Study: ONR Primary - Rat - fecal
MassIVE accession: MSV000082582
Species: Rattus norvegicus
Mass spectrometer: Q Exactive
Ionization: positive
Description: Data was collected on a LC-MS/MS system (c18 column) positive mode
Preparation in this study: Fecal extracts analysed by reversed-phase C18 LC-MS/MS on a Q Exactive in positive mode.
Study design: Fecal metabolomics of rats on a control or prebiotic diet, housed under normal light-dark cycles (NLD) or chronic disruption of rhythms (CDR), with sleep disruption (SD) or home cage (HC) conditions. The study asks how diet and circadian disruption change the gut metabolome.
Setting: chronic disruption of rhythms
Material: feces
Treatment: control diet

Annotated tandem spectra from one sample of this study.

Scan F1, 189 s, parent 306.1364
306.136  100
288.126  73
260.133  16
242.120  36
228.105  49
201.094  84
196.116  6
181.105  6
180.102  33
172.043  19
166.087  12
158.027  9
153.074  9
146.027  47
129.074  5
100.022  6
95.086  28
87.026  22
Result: Likely formula C13H23NO5S ([M+H]+, ion C13H24NO5S+). Class: Carboxylic acids and derivatives.

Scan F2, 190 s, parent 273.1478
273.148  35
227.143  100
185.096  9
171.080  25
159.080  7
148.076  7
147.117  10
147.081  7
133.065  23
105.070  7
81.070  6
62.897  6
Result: Ion formula C17H21O3+; adduct and structure open.

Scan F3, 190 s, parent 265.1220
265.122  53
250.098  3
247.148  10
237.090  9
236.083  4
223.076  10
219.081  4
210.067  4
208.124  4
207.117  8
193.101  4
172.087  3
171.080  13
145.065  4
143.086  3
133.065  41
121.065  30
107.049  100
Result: Ion formula C18H17O2+; adduct and structure open.
Ranked candidates: 5,6,11,12-tetrahydrochrysene-2,8-diol, Oc1ccc2c(c1)CCC1=C2CCc2cc(O)ccc21 as [M+H]+ (6%); 3'-methyl-2,2'-spirobi[1,3-dihydroindene]-1',5,5'-triol, CC1c2cc(O)ccc2C(O)C12Cc1ccc(O)cc1C2 as [M+H-H2O]+ (4%); other (90%)

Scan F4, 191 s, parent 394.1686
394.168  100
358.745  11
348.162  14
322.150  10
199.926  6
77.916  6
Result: Not annotated.

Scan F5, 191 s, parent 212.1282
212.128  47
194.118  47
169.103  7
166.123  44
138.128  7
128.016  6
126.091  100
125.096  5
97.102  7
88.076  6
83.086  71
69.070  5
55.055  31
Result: Likely formula C11H17NO3 ([M+H]+, ion C11H18NO3+).

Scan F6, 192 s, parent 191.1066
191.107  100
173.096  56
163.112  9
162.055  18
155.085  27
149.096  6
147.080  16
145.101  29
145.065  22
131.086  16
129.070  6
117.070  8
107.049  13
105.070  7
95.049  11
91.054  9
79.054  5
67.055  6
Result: Ion formula C12H15O2+; adduct and structure open.

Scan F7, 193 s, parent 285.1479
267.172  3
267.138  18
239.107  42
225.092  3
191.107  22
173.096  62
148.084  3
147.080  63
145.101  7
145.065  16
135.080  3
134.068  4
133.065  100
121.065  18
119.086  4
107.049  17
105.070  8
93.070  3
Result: Ion formula C18H21O3+; adduct and structure open.

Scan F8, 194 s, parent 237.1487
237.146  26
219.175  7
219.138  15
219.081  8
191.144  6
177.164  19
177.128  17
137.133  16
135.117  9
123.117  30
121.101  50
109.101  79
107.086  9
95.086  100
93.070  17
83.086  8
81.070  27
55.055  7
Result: Ion formula C14H21O3+; adduct and structure open.

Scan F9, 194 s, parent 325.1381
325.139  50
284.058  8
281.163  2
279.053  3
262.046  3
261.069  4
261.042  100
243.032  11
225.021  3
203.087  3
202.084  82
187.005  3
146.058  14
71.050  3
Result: No annotation.

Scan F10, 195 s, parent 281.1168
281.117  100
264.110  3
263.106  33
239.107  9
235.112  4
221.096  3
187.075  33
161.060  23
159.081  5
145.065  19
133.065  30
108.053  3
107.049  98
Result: Ion formula C18H17O3+; adduct and structure open.

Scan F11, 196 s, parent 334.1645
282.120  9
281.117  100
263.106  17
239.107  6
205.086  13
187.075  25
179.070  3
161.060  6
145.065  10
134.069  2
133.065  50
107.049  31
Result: Likely formula C18H20O5 ([M+NH4]+, ion C18H24NO5+).

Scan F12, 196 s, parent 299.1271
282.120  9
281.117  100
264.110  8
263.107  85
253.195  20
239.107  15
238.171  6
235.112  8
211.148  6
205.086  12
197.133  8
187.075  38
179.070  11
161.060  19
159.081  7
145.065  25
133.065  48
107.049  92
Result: C18H18O4, [M+H]+: Enterolactone or an isomer (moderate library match). O=C1OCC(Cc2cccc(O)c2)C1Cc1cccc(O)c1. Class: Furanoid lignans.

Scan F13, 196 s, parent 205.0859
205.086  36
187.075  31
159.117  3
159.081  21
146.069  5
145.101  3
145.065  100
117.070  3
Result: Ion formula C12H13O3+; adduct and structure open.

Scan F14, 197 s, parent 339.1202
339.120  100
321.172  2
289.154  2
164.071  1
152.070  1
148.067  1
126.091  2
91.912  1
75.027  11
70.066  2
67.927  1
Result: Unassigned.

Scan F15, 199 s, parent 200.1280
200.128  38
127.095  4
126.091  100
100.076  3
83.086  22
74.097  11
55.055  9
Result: Likely formula C10H17NO3 ([M+H]+, ion C10H18NO3+).

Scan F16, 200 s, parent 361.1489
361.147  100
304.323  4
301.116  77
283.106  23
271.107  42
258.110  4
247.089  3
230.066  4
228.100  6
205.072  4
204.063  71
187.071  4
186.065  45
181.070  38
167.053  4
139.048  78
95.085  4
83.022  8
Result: Unknown.

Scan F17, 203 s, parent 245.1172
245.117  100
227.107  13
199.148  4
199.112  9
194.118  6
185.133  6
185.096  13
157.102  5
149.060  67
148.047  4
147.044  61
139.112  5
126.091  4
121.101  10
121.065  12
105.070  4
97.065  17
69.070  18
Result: Ion formula C15H17O3+; adduct and structure open.

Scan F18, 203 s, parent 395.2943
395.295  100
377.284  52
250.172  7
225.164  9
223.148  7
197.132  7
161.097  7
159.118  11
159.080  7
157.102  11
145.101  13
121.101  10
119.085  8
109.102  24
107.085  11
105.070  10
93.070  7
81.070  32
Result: Ion formula C27H39O2+; adduct and structure open. Class: Steroids and steroid derivatives.

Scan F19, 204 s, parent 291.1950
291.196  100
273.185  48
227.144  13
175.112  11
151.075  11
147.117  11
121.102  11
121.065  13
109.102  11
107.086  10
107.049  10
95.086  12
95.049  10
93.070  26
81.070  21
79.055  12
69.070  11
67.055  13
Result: Ion formula C18H27O3+; adduct and structure open.

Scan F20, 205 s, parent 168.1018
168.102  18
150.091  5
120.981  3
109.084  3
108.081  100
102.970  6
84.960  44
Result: Likely formula C9H13NO2 ([M+H]+, ion C9H14NO2+).

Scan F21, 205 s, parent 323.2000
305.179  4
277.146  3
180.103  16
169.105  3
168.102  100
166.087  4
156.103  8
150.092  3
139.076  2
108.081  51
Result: No annotation.

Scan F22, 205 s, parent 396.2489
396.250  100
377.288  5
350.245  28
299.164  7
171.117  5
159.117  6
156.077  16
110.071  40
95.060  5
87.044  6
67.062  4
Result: Likely formula C20H33N3O5 ([M+H]+, ion C20H34N3O5+). Class: Carboxylic acids and derivatives.
Ranked candidates for C20H33N3O5 [M+H]+: O=C(O)CCCCCCCCCCCCC(=O)NC(Cc1cnc[nH]1)C(=O)O (in silico) (20%); other (80%)

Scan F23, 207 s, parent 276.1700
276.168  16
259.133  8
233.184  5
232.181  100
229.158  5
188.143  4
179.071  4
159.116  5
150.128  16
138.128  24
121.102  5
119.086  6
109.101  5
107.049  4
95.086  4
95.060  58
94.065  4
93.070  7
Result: Ion formula C15H22N3O2+; adduct and structure open.
Ranked candidates for C15H21N3O2 [M+H]+: CCCCCc1cccn1C(Cc1cnc[nH]1)C(=O)O (in silico) (12%); other (88%)

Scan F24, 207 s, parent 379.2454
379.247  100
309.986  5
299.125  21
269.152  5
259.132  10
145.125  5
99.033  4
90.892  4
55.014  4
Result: No confident match or formula.

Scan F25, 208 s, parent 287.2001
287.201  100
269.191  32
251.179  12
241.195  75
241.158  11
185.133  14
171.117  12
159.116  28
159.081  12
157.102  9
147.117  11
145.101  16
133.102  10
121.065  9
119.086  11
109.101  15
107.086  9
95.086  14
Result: Ion formula C19H27O2+; adduct and structure open.

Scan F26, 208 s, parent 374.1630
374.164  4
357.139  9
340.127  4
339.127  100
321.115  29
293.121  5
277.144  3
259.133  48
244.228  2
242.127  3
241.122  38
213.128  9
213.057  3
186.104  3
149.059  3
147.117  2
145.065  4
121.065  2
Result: Ion formula C17H28NO6S+; adduct and structure open.

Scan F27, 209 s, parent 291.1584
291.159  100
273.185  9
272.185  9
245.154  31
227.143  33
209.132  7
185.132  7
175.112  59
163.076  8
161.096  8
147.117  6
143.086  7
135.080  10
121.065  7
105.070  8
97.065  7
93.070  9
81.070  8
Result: Best ion formula, uncertain: C17H23O4+.

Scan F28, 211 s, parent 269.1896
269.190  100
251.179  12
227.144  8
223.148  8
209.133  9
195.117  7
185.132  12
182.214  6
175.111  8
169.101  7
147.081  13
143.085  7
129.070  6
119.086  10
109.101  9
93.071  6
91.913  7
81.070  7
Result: Ion formula C19H25O+; adduct and structure open.

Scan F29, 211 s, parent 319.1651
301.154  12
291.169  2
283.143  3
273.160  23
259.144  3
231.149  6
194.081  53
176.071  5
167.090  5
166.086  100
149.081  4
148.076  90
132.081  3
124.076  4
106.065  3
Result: Likely formula C17H22N2O4 ([M+H]+, ion C17H23N2O4+).
